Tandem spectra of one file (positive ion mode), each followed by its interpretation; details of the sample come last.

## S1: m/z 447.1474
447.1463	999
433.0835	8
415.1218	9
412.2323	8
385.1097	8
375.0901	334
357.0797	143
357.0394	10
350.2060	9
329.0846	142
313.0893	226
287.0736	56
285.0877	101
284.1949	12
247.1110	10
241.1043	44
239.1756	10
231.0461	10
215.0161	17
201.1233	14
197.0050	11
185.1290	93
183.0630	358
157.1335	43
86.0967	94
No annotation. Elutes at 5.5 min.

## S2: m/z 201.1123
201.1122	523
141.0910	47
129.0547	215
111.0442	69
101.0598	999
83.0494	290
Peaks explained: 129.0547 C6H9O3+, 101.0598 C5H9O2+, 83.0494 C5H7O+. Ion formula C10H17O4+; adduct and structure open. Estimated probability 1.00. Elutes at 5.5 min.

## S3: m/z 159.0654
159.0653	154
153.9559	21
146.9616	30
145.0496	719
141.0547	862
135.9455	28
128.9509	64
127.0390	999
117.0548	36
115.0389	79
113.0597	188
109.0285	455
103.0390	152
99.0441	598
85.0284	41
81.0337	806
Fragment formulas: 145.0496 C6H9O4+, 141.0547 C7H9O3+, 127.0390 C6H7O3+, 109.0285 C6H5O2+, 99.0441 C5H7O2+, 81.0337 C5H5O+. Ion formula C7H11O4+; adduct and structure open. Estimated probability 1.00. Elutes at 5.5 min.

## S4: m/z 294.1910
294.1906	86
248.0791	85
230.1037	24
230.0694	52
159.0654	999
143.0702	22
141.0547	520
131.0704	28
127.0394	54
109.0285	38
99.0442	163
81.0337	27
Main product ions: 159.0654 C7H11O4+, 141.0547 C7H9O3+, 127.0394 C6H7O3+, 99.0442 C5H7O2+. Ion formula C13H28NO6+; adduct and structure open. Estimated probability 0.93. Elutes at 5.5 min.

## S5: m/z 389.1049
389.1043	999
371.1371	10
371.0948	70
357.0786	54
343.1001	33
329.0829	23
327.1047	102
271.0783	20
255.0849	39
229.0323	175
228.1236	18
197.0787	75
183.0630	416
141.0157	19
C14H22NaO11+; most likely C14H22O11 as [M+Na]+. No structure assigned. Estimated probability 0.79. Elutes at 5.5 min.

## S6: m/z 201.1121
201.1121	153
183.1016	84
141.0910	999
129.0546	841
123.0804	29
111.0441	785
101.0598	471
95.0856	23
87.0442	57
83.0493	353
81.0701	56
Ion formula C10H17O4+; adduct and structure open. Estimated probability 0.99. Elutes at 5.6 min.

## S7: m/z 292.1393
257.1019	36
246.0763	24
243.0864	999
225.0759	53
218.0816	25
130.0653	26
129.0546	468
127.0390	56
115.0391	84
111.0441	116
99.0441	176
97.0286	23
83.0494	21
C12H22NO7+; most likely C12H18O7 as [M+NH4]+. No structure assigned. Estimated probability 1.00. Elutes at 5.6 min.

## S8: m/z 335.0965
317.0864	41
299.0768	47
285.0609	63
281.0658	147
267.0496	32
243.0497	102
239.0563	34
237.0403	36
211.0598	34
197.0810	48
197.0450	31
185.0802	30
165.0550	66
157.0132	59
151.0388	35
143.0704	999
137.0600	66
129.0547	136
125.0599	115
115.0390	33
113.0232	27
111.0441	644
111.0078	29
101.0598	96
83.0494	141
Best ion formula, uncertain: C13H19O10+. Estimated probability 0.79. Elutes at 5.6 min.

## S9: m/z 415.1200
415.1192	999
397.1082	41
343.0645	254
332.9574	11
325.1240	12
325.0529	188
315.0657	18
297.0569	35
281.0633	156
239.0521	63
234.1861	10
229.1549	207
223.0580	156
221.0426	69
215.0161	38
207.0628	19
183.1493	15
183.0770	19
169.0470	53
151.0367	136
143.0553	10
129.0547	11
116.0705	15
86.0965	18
C16H24NaO11+; most likely C16H24O11 as [M+Na]+. No structure assigned. Estimated probability 0.95. Elutes at 5.6 min.

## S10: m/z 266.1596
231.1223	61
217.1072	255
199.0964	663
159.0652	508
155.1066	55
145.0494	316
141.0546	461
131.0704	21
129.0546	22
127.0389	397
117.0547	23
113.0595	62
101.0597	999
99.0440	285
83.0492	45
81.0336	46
C11H24NO6+; most likely C11H20O6 as [M+NH4]+. No structure assigned. Estimated probability 0.99. Elutes at 5.7 min.

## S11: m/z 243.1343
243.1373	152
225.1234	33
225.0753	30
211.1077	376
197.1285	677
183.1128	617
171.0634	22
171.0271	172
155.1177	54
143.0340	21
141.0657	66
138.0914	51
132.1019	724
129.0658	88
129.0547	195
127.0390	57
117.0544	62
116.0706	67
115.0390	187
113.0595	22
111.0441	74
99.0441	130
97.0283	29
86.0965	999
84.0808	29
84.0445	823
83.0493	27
Peaks explained: 211.1077 C10H15N2O3+, 197.1285 C10H17N2O2+, 183.1128 C9H15N2O2+, 132.1019 C6H14NO2+, 86.0965 C5H12N+, 84.0445 C4H6NO+. Level 3: related to the [M+H]+ ion of Pyroglutamylvaline, CC(C)C(NC(=O)C1CCC(=O)N1)C(=O)O, with +CH2 (+14.0157 Da). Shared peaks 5, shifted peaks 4. Formula C11H18N2O4, [M+H]+. The link is tentative. Elutes at 5.7 min.

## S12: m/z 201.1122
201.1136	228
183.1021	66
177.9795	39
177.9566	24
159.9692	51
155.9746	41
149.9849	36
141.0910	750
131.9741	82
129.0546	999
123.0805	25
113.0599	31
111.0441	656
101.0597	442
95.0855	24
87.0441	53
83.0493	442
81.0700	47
Ion formula C10H17O4+; adduct and structure open. Estimated probability 0.99. Elutes at 5.7 min.

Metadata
Organism: Serratia plymuthica
MS platform: Q-Exactive
Preparation in this study: Extracts from PDA agar plates; untargeted LC-MS/MS on a Q-Exactive.
Treatment: monoculture
Medium: PDA agar
Title: Fusarium - Serratia Interaction
